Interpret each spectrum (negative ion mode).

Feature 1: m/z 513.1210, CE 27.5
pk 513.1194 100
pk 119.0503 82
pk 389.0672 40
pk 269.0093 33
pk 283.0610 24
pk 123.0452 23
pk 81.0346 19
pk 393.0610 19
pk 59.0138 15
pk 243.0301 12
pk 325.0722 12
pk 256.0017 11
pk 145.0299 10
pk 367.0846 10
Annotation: Likely formula C29H22O9 ([M-H]-, ion C29H21O9-). Confidence 1.00.
Possible structures for C29H22O9 [M-H]- (probability): O=C1CC(c2ccc(O)cc2)Oc2cc(O)c3c(c21)OC(c1ccc(O)c(O)c1)C3c1cc(O)cc(O)c1 (in silico) (7%); O=C1CC(c2ccc(O)cc2)Oc2cc3c(c(O)c21)C(c1cc(O)cc(O)c1)C(c1ccc(O)c(O)c1)O3 (in silico) (3%); none of these (90%)
Assigned peaks: 513.1194 C29H21O9- precursor; 393.0610 C21H13O8-; 389.0672 C22H13O7-; 325.0722 C18H13O6-; 283.0610 C16H11O5-; 243.0301 C13H7O5-; 145.0299 C9H5O2-; 123.0452 C7H7O2-; 119.0503 C8H7O-; 81.0346 C5H5O-; 59.0138 C2H3O2-

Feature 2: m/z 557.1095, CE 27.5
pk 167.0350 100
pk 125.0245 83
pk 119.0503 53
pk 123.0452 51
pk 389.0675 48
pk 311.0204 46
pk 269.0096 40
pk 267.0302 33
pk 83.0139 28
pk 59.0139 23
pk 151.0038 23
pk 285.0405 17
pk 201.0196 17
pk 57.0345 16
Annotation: Likely formula C30H22O11 ([M-H]-, ion C30H21O11-). Confidence 0.99.
Assigned peaks: 389.0675 C22H13O7-; 285.0405 C15H9O6-; 167.0350 C8H7O4-; 125.0245 C6H5O3-; 123.0452 C7H7O2-; 119.0503 C8H7O-; 83.0139 C4H3O2-; 59.0139 C2H3O2-; 57.0345 C3H5O-

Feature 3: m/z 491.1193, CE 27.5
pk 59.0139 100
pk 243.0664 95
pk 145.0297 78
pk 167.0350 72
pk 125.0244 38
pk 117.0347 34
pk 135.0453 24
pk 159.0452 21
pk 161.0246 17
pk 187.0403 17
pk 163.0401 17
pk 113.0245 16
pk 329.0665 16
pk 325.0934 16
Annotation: Likely formula C23H24O12 ([M-H]-, ion C23H23O12-). Confidence 0.91.
Assigned peaks: 329.0665 C17H13O7-; 325.0934 C15H17O8-; 243.0664 C14H11O4-; 187.0403 C11H7O3-; 167.0350 C8H7O4-; 163.0401 C9H7O3-; 161.0246 C9H5O3-; 159.0452 C10H7O2-; 145.0297 C9H5O2-; 135.0453 C8H7O2-; 125.0244 C6H5O3-; 117.0347 C8H5O-; 113.0245 C5H5O3-; 59.0139 C2H3O2-

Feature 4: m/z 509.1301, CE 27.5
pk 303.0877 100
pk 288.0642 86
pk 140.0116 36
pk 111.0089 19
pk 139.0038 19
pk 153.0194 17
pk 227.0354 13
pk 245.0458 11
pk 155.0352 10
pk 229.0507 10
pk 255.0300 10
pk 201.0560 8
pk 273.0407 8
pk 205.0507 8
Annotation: Likely formula C23H26O13 ([M-H]-, ion C23H25O13-). Confidence 0.99.
Assigned peaks: 303.0877 C16H15O6-; 288.0642 C15H12O6-•; 273.0407 C14H9O6-; 245.0458 C13H9O5-; 229.0507 C13H9O4-; 227.0354 C13H7O4-; 205.0507 C11H9O4-; 201.0560 C12H9O3-; 155.0352 C7H7O4-; 153.0194 C7H5O4-; 140.0116 C6H4O4-•; 111.0089 C5H3O3-

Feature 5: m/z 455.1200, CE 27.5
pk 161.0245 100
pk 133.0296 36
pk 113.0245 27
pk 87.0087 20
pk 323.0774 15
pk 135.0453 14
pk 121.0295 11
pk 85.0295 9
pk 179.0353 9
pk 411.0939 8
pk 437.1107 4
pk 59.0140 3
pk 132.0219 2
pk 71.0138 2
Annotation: Likely formula C20H24O12 ([M-H]-, ion C20H23O12-). Confidence 0.98.
Assigned peaks: 411.0939 C18H19O11- (loss of C2H4O); 323.0774 C15H15O8-; 179.0353 C9H7O4-; 161.0245 C9H5O3-; 135.0453 C8H7O2-; 133.0296 C8H5O2-; 121.0295 C7H5O2-; 113.0245 C5H5O3-; 87.0087 C3H3O3-; 85.0295 C4H5O2-

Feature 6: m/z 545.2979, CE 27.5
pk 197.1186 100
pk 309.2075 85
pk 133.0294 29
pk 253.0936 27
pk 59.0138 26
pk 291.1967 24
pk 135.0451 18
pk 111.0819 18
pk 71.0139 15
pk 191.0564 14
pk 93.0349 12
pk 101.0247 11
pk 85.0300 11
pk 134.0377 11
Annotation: The ion is C27H45O11-. Confidence 0.99.
Assigned peaks: 309.2075 C18H29O4-; 291.1967 C18H27O3-; 253.0936 C9H17O8-; 197.1186 C11H17O3-; 191.0564 C7H11O6-; 135.0451 C8H7O2-; 134.0377 C8H6O2-•; 133.0294 C8H5O2-; 111.0819 C7H11O-; 101.0247 C4H5O3-; 93.0349 C6H5O-; 85.0300 C4H5O2-; 71.0139 C3H3O2-; 59.0138 C2H3O2-

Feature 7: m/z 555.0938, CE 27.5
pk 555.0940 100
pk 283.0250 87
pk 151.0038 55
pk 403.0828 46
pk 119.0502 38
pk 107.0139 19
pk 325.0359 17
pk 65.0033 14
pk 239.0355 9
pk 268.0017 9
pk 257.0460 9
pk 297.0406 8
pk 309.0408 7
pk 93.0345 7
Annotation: The ion is C30H19O11-. Confidence 1.00.
Assigned peaks: 555.0940 C30H19O11- precursor; 403.0828 C23H15O7-; 325.0359 C17H9O7-; 309.0408 C17H9O6-; 297.0406 C16H9O6-; 257.0460 C14H9O5-; 119.0502 C8H7O-; 93.0345 C6H5O-; 65.0033 C4HO-

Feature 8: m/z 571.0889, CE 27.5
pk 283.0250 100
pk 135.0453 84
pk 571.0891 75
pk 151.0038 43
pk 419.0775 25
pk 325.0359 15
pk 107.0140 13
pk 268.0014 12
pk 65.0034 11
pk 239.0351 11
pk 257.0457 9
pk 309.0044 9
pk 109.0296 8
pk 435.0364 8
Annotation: The ion is C30H19O12-. Likely class: Flavonoids. Confidence 1.00.
Assigned peaks: 571.0891 C30H19O12- precursor; 419.0775 C23H15O8-; 325.0359 C17H9O7-; 257.0457 C14H9O5-; 135.0453 C8H7O2-; 109.0296 C6H5O2-; 65.0034 C4HO-

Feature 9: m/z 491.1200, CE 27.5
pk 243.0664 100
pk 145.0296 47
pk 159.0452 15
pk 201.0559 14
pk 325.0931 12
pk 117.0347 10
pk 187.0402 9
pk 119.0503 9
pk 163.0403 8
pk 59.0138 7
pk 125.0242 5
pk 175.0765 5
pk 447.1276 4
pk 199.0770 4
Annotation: Likely formula C23H24O12 ([M-H]-, ion C23H23O12-). Likely class: Stilbenes. Confidence 0.95.
Assigned peaks: 325.0931 C15H17O8-; 243.0664 C14H11O4-; 201.0559 C12H9O3-; 199.0770 C13H11O2-; 187.0402 C11H7O3-; 175.0765 C11H11O2-; 163.0403 C9H7O3-; 159.0452 C10H7O2-; 145.0296 C9H5O2-; 125.0242 C6H5O3-; 119.0503 C8H7O-; 117.0347 C8H5O-; 59.0138 C2H3O2-

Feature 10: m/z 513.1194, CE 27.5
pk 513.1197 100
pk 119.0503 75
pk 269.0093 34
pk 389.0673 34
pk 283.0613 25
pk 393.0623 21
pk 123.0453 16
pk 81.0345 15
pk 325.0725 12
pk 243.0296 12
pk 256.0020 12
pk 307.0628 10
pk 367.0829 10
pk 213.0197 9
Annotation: Likely formula C29H22O9 ([M-H]-, ion C29H21O9-). Confidence 1.00.
Possible structures for C29H22O9 [M-H]- (probability): O=C1CC(c2ccc(O)cc2)Oc2cc(O)c3c(c21)OC(c1ccc(O)c(O)c1)C3c1cc(O)cc(O)c1 (in silico) (7%); O=C1CC(c2ccc(O)cc2)Oc2cc3c(c(O)c21)C(c1cc(O)cc(O)c1)C(c1ccc(O)c(O)c1)O3 (in silico) (3%); none of these (90%)
Assigned peaks: 513.1197 C29H21O9- precursor; 393.0623 C21H13O8-; 389.0673 C22H13O7-; 367.0829 C20H15O7-; 325.0725 C18H13O6-; 283.0613 C16H11O5-; 243.0296 C13H7O5-; 123.0453 C7H7O2-; 119.0503 C8H7O-; 81.0345 C5H5O-

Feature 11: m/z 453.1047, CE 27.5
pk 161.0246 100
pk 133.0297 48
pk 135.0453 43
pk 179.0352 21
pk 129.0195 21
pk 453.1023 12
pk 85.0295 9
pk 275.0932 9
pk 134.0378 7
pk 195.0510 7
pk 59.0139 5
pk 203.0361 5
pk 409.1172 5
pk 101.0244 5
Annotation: Likely formula C20H22O12 ([M-H]-, ion C20H21O12-). Confidence 0.98.
Assigned peaks: 453.1023 C20H21O12- precursor; 275.0932 C15H15O5-; 195.0510 C6H11O7-; 179.0352 C9H7O4-; 161.0246 C9H5O3-; 135.0453 C8H7O2-; 133.0297 C8H5O2-; 129.0195 C5H5O4-; 101.0244 C4H5O3-; 85.0295 C4H5O2-; 59.0139 C2H3O2-

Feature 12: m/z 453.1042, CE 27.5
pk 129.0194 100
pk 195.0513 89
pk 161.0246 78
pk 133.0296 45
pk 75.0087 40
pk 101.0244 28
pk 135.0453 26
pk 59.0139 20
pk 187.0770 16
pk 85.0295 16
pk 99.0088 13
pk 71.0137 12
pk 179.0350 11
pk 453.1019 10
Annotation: Likely formula C20H22O12 ([M-H]-, ion C20H21O12-). Confidence 0.94.
Assigned peaks: 453.1019 C20H21O12- precursor; 195.0513 C6H11O7-; 187.0770 C12H11O2-; 179.0350 C9H7O4-; 161.0246 C9H5O3-; 135.0453 C8H7O2-; 133.0296 C8H5O2-; 129.0194 C5H5O4-; 101.0244 C4H5O3-; 99.0088 C4H3O3-; 85.0295 C4H5O2-; 75.0087 C2H3O3-; 71.0137 C3H3O2-; 59.0139 C2H3O2-

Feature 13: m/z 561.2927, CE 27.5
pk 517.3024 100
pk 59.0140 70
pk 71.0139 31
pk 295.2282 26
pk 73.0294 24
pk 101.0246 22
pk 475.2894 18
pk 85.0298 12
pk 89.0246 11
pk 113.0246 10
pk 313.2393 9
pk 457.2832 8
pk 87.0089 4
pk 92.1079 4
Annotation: Likely formula C27H46O12 ([M-H]-, ion C27H45O12-). Confidence 0.99.
Assigned peaks: 517.3024 C26H45O10- (loss of CO2); 313.2393 C18H33O4-; 295.2282 C18H31O3-; 113.0246 C5H5O3-; 101.0246 C4H5O3-; 89.0246 C3H5O3-; 87.0089 C3H3O3-; 85.0298 C4H5O2-; 73.0294 C3H5O2-; 71.0139 C3H3O2-; 59.0140 C2H3O2-

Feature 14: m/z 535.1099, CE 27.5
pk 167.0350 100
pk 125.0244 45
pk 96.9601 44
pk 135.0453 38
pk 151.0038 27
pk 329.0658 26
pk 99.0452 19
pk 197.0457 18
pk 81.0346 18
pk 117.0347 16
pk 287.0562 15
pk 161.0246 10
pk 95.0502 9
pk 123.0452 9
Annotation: Likely formula C24H24O14 ([M-H]-, ion C24H23O14-). Confidence 0.97.
Assigned peaks: 329.0658 C17H13O7-; 287.0562 C15H11O6-; 197.0457 C9H9O5-; 167.0350 C8H7O4-; 161.0246 C9H5O3-; 135.0453 C8H7O2-; 125.0244 C6H5O3-; 123.0452 C7H7O2-; 117.0347 C8H5O-; 99.0452 C5H7O2-; 95.0502 C6H7O-; 81.0346 C5H5O-

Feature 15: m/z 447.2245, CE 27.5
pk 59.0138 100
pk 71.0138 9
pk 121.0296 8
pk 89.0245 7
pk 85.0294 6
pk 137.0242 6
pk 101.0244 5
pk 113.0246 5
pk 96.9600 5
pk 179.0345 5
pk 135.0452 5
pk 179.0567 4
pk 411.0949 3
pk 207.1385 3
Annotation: The ion is C21H35O10-. Likely class: Prenol lipids. Confidence 1.00.
Assigned peaks: 179.0345 C9H7O4-; 137.0242 C7H5O3-; 135.0452 C8H7O2-; 121.0296 C7H5O2-; 113.0246 C5H5O3-; 101.0244 C4H5O3-; 89.0245 C3H5O3-; 85.0294 C4H5O2-; 71.0138 C3H3O2-; 59.0138 C2H3O2-

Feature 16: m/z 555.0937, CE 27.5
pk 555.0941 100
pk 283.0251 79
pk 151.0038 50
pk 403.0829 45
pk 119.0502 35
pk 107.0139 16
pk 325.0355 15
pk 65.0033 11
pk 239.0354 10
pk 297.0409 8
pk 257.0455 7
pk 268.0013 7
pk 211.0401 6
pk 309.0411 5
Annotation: The ion is C30H19O11-. Confidence 1.00.
Assigned peaks: 555.0941 C30H19O11- precursor; 403.0829 C23H15O7-; 325.0355 C17H9O7-; 309.0411 C17H9O6-; 297.0409 C16H9O6-; 257.0455 C14H9O5-; 211.0401 C13H7O3-; 119.0502 C8H7O-; 65.0033 C4HO-

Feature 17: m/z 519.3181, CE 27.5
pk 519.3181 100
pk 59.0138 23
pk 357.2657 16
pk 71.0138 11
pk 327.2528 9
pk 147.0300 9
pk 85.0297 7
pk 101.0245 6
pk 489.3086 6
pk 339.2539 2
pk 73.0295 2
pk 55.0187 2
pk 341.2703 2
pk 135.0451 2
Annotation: Likely formula C26H48O10 ([M-H]-, ion C26H47O10-). Confidence 0.94.
Assigned peaks: 519.3181 C26H47O10- precursor; 489.3086 C25H45O9- (loss of CH2O); 357.2657 C20H37O5-; 341.2703 C20H37O4-; 339.2539 C20H35O4-; 147.0300 C5H7O5-; 135.0451 C8H7O2-; 101.0245 C4H5O3-; 85.0297 C4H5O2-; 73.0295 C3H5O2-; 71.0138 C3H3O2-; 59.0138 C2H3O2-; 55.0187 C3H3O-

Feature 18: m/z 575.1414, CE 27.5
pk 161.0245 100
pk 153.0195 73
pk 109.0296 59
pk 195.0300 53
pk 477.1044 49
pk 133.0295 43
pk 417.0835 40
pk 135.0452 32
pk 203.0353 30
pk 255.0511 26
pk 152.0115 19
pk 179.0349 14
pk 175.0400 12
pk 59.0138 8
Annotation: Likely formula C27H28O14 ([M-H]-, ion C27H27O14-). Confidence 0.99.
Assigned peaks: 477.1044 C22H21O12- (loss of C5H6O2); 417.0835 C20H17O10-; 255.0511 C11H11O7-; 203.0353 C11H7O4-; 195.0300 C9H7O5-; 179.0349 C9H7O4-; 175.0400 C10H7O3-; 161.0245 C9H5O3-; 153.0195 C7H5O4-; 152.0115 C7H4O4-•; 135.0452 C8H7O2-; 133.0295 C8H5O2-; 109.0296 C6H5O2-; 59.0138 C2H3O2-

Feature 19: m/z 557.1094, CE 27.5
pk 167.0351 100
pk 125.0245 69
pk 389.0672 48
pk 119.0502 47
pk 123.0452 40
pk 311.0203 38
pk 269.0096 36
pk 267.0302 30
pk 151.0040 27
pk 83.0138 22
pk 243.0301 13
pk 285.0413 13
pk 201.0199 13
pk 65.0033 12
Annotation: Likely formula C30H22O11 ([M-H]-, ion C30H21O11-). Confidence 0.99.
Assigned peaks: 389.0672 C22H13O7-; 285.0413 C15H9O6-; 243.0301 C13H7O5-; 167.0351 C8H7O4-; 125.0245 C6H5O3-; 123.0452 C7H7O2-; 119.0502 C8H7O-; 83.0138 C4H3O2-; 65.0033 C4HO-

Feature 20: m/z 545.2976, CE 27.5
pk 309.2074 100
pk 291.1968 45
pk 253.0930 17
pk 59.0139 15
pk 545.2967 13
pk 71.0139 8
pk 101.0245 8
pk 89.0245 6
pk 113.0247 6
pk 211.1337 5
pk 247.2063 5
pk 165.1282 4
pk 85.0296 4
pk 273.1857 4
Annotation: Likely formula C27H46O11 ([M-H]-, ion C27H45O11-). Confidence 0.94.
Assigned peaks: 545.2967 C27H45O11- precursor; 309.2074 C18H29O4-; 291.1968 C18H27O3-; 273.1857 C18H25O2-; 253.0930 C9H17O8-; 247.2063 C17H27O-; 211.1337 C12H19O3-; 165.1282 C11H17O-; 113.0247 C5H5O3-; 101.0245 C4H5O3-; 89.0245 C3H5O3-; 85.0296 C4H5O2-; 71.0139 C3H3O2-; 59.0139 C2H3O2-

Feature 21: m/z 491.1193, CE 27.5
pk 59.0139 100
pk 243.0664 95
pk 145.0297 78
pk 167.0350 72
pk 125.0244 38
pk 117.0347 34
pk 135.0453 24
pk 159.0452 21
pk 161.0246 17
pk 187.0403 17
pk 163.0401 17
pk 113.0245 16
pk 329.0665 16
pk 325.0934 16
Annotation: Likely formula C23H24O12 ([M-H]-, ion C23H23O12-). Confidence 0.91.
Assigned peaks: 329.0665 C17H13O7-; 325.0934 C15H17O8-; 243.0664 C14H11O4-; 187.0403 C11H7O3-; 167.0350 C8H7O4-; 163.0401 C9H7O3-; 161.0246 C9H5O3-; 159.0452 C10H7O2-; 145.0297 C9H5O2-; 135.0453 C8H7O2-; 125.0244 C6H5O3-; 117.0347 C8H5O-; 113.0245 C5H5O3-; 59.0139 C2H3O2-

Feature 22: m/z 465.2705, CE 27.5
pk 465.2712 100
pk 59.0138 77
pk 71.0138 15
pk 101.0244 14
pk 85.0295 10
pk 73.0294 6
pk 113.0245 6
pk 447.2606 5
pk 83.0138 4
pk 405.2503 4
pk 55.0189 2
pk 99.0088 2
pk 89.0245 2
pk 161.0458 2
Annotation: Likely formula C22H42O10 ([M-H]-, ion C22H41O10-). Confidence 0.99.
Assigned peaks: 465.2712 C22H41O10- precursor; 447.2606 C22H39O9- (loss of H2O); 405.2503 C20H37O8- (loss of C2H4O2); 113.0245 C5H5O3-; 101.0244 C4H5O3-; 85.0295 C4H5O2-; 83.0138 C4H3O2-; 73.0294 C3H5O2-; 71.0138 C3H3O2-; 59.0138 C2H3O2-

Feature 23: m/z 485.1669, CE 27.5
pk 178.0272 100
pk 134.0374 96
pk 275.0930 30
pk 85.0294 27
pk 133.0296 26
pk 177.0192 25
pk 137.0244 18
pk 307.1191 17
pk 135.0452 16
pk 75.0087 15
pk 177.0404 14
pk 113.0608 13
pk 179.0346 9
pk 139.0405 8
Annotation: The ion is C22H29O12-. Confidence 0.98.
Assigned peaks: 307.1191 C16H19O6-; 275.0930 C15H15O5-; 179.0346 C9H7O4-; 178.0272 C9H6O4-•; 177.0404 C6H9O6-; 177.0192 C9H5O4-; 139.0405 C7H7O3-; 137.0244 C7H5O3-; 135.0452 C8H7O2-; 134.0374 C8H6O2-•; 133.0296 C8H5O2-; 113.0608 C6H9O2-; 85.0294 C4H5O2-; 75.0087 C2H3O3-

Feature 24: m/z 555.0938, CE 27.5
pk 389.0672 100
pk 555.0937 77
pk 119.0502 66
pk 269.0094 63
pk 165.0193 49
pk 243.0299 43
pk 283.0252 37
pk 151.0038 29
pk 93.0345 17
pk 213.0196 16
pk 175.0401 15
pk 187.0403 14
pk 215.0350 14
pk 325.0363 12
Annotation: Likely formula C30H20O11 ([M-H]-, ion C30H19O11-). Confidence 1.00.
Assigned peaks: 555.0937 C30H19O11- precursor; 389.0672 C22H13O7-; 325.0363 C17H9O7-; 243.0299 C13H7O5-; 215.0350 C12H7O4-; 187.0403 C11H7O3-; 175.0401 C10H7O3-; 165.0193 C8H5O4-; 119.0502 C8H7O-; 93.0345 C6H5O-

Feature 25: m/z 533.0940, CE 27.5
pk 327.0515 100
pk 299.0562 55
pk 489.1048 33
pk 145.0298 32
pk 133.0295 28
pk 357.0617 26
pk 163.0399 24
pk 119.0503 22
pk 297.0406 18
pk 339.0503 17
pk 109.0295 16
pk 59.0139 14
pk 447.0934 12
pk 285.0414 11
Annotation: Likely formula C24H22O14 ([M-H]-, ion C24H21O14-). Confidence 0.95.
Possible structures for C24H22O14 [M-H]- (probability): O=C(O)CC(=O)OCC1OC(c2c(O)cc3oc(-c4ccc(O)c(O)c4)cc(=O)c3c2O)C(O)C(O)C1O (12%); O=C(O)CC(=O)OCC1OC(c2c(O)cc(O)c3c(=O)cc(-c4ccc(O)c(O)c4)oc23)C(O)C(O)C1O (in silico) (11%); O=C(O)CC(=O)OC1C(c2c(O)cc(O)c3c(=O)cc(-c4ccc(O)c(O)c4)oc23)OC(CO)C(O)C1O (3%); none of these (74%)
Assigned peaks: 489.1048 C23H21O12- (loss of CO2); 447.0934 C21H19O11- (loss of C3H2O3); 357.0617 C18H13O8-; 339.0503 C18H11O7-; 327.0515 C17H11O7-; 299.0562 C16H11O6-; 297.0406 C16H9O6-; 285.0414 C15H9O6-; 163.0399 C9H7O3-; 145.0298 C9H5O2-; 133.0295 C8H5O2-; 119.0503 C8H7O-; 109.0295 C6H5O2-; 59.0139 C2H3O2-

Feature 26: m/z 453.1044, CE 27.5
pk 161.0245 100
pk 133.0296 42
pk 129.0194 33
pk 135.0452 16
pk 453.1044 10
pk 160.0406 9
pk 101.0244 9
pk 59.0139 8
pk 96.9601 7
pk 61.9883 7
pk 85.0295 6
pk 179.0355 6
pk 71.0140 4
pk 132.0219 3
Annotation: Likely formula C20H22O12 ([M-H]-, ion C20H21O12-). Confidence 0.97.
Assigned peaks: 453.1044 C20H21O12- precursor; 179.0355 C9H7O4-; 161.0245 C9H5O3-; 135.0452 C8H7O2-; 133.0296 C8H5O2-; 129.0194 C5H5O4-; 101.0244 C4H5O3-; 85.0295 C4H5O2-; 59.0139 C2H3O2-

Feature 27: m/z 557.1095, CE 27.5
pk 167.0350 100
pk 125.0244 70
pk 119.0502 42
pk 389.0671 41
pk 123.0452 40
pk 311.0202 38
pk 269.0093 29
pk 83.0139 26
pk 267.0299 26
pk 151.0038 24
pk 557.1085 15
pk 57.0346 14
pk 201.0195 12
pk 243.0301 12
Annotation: Likely formula C30H22O11 ([M-H]-, ion C30H21O11-). Confidence 0.99.
Assigned peaks: 557.1085 C30H21O11- precursor; 389.0671 C22H13O7-; 243.0301 C13H7O5-; 167.0350 C8H7O4-; 125.0244 C6H5O3-; 123.0452 C7H7O2-; 119.0502 C8H7O-; 83.0139 C4H3O2-; 57.0346 C3H5O-

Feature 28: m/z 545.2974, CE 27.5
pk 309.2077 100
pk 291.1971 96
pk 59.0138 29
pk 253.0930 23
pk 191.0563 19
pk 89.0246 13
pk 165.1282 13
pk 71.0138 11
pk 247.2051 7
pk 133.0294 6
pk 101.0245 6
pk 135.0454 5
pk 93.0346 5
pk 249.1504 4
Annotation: The ion is C27H45O11-. Confidence 0.96.
Assigned peaks: 309.2077 C18H29O4-; 291.1971 C18H27O3-; 253.0930 C9H17O8-; 249.1504 C15H21O3-; 191.0563 C7H11O6-; 165.1282 C11H17O-; 135.0454 C8H7O2-; 133.0294 C8H5O2-; 101.0245 C4H5O3-; 93.0346 C6H5O-; 89.0246 C3H5O3-; 71.0138 C3H3O2-; 59.0138 C2H3O2-

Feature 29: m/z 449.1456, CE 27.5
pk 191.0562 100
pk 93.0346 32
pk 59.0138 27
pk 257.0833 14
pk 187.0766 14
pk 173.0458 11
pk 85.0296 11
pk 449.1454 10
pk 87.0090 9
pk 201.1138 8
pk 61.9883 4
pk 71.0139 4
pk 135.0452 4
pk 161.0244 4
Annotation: Likely formula C22H26O10 ([M-H]-, ion C22H25O10-). Confidence 0.93.
Assigned peaks: 449.1454 C22H25O10- precursor; 201.1138 C10H17O4-; 191.0562 C7H11O6-; 187.0766 C12H11O2-; 173.0458 C7H9O5-; 93.0346 C6H5O-; 87.0090 C3H3O3-; 85.0296 C4H5O2-; 59.0138 C2H3O2-

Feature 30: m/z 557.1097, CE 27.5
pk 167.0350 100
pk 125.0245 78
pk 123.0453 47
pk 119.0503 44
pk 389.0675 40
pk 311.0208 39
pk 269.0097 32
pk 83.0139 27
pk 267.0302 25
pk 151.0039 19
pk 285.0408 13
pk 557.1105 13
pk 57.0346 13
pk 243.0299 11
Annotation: Likely formula C30H22O11 ([M-H]-, ion C30H21O11-). Confidence 0.99.
Assigned peaks: 557.1105 C30H21O11- precursor; 389.0675 C22H13O7-; 285.0408 C15H9O6-; 243.0299 C13H7O5-; 167.0350 C8H7O4-; 125.0245 C6H5O3-; 123.0453 C7H7O2-; 119.0503 C8H7O-; 83.0139 C4H3O2-; 57.0346 C3H5O-

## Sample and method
Species named by the depositors: Alsophila spinulosa
MS platform: Q Exactive
Study: Reference metabolome of Alsophila spinulosa, several tissues, redundant spectra removed
